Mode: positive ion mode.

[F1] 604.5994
252.268/10 [C17H34N+] 264.268/100 [C18H34N+] 265.271/26 266.271/2 275.199/3 282.278/14 [C18H36NO+] 283.282/4 293.210/11 313.272/4 367.333/3 586.596/2 604.600/22 [C40H78NO2+ (precursor)]
Call: Lipid: Cer 18:1;O2/22:0 (C40H79NO3, [M+H-H2O]+). RT 865 s. CE 15.

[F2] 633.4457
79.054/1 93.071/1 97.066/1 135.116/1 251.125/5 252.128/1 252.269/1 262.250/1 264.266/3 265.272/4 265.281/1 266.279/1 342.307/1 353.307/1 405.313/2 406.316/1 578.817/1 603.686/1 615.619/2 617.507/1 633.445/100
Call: No annotation. RT 865 s. CE 15.

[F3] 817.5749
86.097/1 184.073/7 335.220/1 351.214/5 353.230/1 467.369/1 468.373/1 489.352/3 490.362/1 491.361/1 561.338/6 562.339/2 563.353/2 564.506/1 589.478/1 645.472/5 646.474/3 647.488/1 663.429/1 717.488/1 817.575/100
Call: Not annotated. RT 865 s. CE 15.

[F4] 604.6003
252.268/5 [C17H34N+] 264.267/100 [C18H34N+] 265.271/14 275.198/2 282.278/11 [C18H36NO+] 283.282/2 293.208/6 293.216/3 313.271/3 349.237/2 586.594/3 587.594/2 604.600/19 [C40H78NO2+ (precursor)]
Call: Lipid: Cer 18:1;O2/22:0 (C40H79NO3, [M+H-H2O]+). Double-bond positions are not determined. RT 866 s. CE 15.

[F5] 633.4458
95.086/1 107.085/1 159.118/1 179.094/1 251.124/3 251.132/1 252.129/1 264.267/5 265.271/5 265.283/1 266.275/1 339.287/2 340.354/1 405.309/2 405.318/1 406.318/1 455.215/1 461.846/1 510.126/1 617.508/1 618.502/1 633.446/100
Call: No annotation. RT 866 s. CE 15.

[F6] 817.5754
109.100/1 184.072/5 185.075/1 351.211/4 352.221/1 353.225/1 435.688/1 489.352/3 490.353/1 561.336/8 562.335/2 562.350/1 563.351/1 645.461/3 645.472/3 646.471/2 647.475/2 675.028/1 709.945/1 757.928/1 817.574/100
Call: Unknown. RT 866 s. CE 15.

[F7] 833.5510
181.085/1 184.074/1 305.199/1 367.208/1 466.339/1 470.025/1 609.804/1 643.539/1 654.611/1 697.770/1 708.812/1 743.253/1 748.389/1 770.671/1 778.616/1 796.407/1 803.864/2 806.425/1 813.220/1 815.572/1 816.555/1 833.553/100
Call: No annotation. RT 867 s. CE 15.

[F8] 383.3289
79.054/2 [C6H7+] 81.071/3 [C6H9+] 91.054/1 [C7H7+] 93.070/1 [C7H9+] 95.086/1 [C7H11+] 105.070/2 [C8H9+] 107.049/1 [C7H7O+] 107.084/2 [C8H11+] 109.101/2 [C8H13+] 117.069/1 [C9H9+] 121.100/1 [C9H13+] 129.070/1 [C10H9+] 131.086/2 [C10H11+] 133.099/1 [C10H13+] 135.116/2 [C10H15+] 142.079/2 143.085/2 [C11H11+] 145.100/3 [C11H13+] 147.081/1 [C10H11O+] 147.115/1 [C11H15+] 149.131/1 [C11H17+] 155.083/1 [C12H11+] 157.101/4 [C12H13+] 163.149/1 [C12H19+] 173.134/1 [C13H17+] 175.110/1 [C12H15O+] 197.131/1 [C15H17+] 201.127/1 [C14H17O+] 211.146/1 [C16H19+] 239.179/1 [C18H23+] 247.241/2 [C18H31+] 259.247/1 365.318/2 [C27H41+ loss of H2O] 366.322/1 367.330/1 383.329/100 [C27H43O+ (precursor)]
Call: Composition C27H43O+; not identified further. RT 867 s. CE 15.
Structure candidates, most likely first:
- alfacalcidol, C=C1C(=CC=C2CCCC3(C)C2CCC3C(C)CCCC(C)C)CC(O)CC1O as [M+H-H2O]+ 0.30
- CC(C)CCCC(C)C1CCC2C3=CC=C4CC(O)C=CC4(C)C3CCC21C as [M+H]+ 0.09
- C=C1C(=CC=C2CCCC3(C)C2CCC3C(C)CCCC(C)C)CCC(O)C1O as [M+H-H2O]+ 0.08
- C=C1C(O)CC(=CC=C2CCCC3(C)C2CCC3C(C)CCCC(C)C)CC1O as [M+H-H2O]+ 0.08
- CC(C)CCCC(C)C1CCC2C3CC=C4CC(O)CC(O)(O)C4(C)C3CCC12C as [M+H-2H2O]+ 0.07
- not listed 0.38

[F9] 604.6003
93.071/2 151.113/2 252.268/10 [C17H34N+] 264.268/100 [C18H34N+] 265.271/22 266.277/2 275.199/3 282.279/10 [C18H36NO+] 293.209/9 313.273/4 389.700/2 586.589/3 604.602/15 [C40H78NO2+ (precursor)]
Call: [M+H-H2O]+ of Cer 18:1;O2/22:0, C40H79NO3 (rule-based lipid annotation). RT 867 s. CE 15.

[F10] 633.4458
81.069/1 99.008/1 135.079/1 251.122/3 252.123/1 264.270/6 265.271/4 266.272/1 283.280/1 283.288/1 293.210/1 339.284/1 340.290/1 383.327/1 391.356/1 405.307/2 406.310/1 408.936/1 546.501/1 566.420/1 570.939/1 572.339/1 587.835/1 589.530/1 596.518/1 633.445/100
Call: No confident match or formula. RT 867 s. CE 15.

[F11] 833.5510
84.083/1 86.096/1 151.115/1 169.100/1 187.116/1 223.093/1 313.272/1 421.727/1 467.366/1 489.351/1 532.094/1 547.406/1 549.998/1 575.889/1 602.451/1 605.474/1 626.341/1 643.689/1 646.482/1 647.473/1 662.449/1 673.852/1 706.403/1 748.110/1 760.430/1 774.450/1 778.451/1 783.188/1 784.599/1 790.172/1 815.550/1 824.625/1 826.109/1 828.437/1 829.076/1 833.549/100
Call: Unassigned. RT 867 s. CE 15.

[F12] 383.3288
68.881/1 69.071/2 [C5H9+] 79.055/3 [C6H7+] 81.069/6 [C6H9+] 91.054/3 [C7H7+] 93.069/3 [C7H9+] 94.073/1 95.086/3 [C7H11+] 105.070/2 [C8H9+] 107.050/3 [C7H7O+] 107.084/3 [C8H11+] 109.100/2 [C8H13+] 117.069/1 [C9H9+] 121.065/1 [C8H9O+] 121.101/2 [C9H13+] 129.069/2 [C10H9+] 131.086/3 [C10H11+] 133.100/1 [C10H13+] 135.118/2 [C10H15+] 142.077/5 145.101/2 [C11H13+] 147.117/2 [C11H15+] 151.913/1 157.101/8 [C12H13+] 159.118/3 163.150/1 173.134/2 [C13H17+] 191.180/2 [C14H23+] 225.164/1 [C17H21+] 260.322/1 282.835/2 299.273/1 [C22H35+ loss of C5H8O] 335.270/1 [C25H35+ loss of C2H8O] 365.316/5 [C27H41+ loss of H2O] 366.318/1 383.329/100 [C27H43O+ (precursor)]
Call: Composition C27H43O+; not identified further. RT 872 s. CE 15.
Structure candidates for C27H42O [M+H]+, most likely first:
- Cholest-4,6-Dien-3-One, CC(C)CCCC(C)C1CCC2C3C=CC4=CC(=O)CCC4(C)C3CCC12C 0.20
- CC(C)CCCC(C)C1CCC2C3=CC(=O)C45CC4CCC5(C)C3CCC21C 0.11
- 3,5-cholestadien-7-one, CC(C)CCCC(C)C1CCC2C3C(=O)C=C4C=CCCC4(C)C3CCC12C 0.09
- not listed 0.60

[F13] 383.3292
69.069/1 [C5H9+] 79.054/4 [C6H7+] 81.070/5 [C6H9+] 82.072/1 91.054/1 [C7H7+] 93.071/2 [C7H9+] 95.085/4 [C7H11+] 105.070/2 [C8H9+] 107.091/1 109.101/2 [C8H13+] 117.069/1 [C9H9+] 119.087/1 [C9H11+] 121.101/1 [C9H13+] 129.067/1 129.072/1 131.085/1 [C10H11+] 133.100/1 [C10H13+] 142.078/2 143.087/3 145.101/2 [C11H13+] 149.133/2 [C11H17+] 150.138/1 157.102/4 [C12H13+] 159.120/2 161.130/1 [C12H17+] 163.144/1 171.113/1 183.118/2 185.133/1 [C14H17+] 197.130/1 [C15H17+] 214.913/2 225.163/1 [C17H21+] 247.244/1 [C18H31+] 365.322/4 [C27H41+ loss of H2O] 367.322/1 383.329/100 [C27H43O+ (precursor)]
Call: Composition C27H43O+; not identified further. RT 873 s. CE 15.
Structure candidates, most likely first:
- CC(C)CCCC(C)C1CCC2C3=CC=C4CC(O)C=CC4(C)C3CCC21C as [M+H]+ 0.12
- 3,5-cholestadien-7-one, CC(C)CCCC(C)C1CCC2C3C(=O)C=C4C=CCCC4(C)C3CCC12C as [M+H]+ 0.05
- alfacalcidol, C=C1C(=CC=C2CCCC3(C)C2CCC3C(C)CCCC(C)C)CC(O)CC1O as [M+H-H2O]+ 0.04
- not listed 0.79

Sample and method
Instrument: Waters SYNAPT G2-S
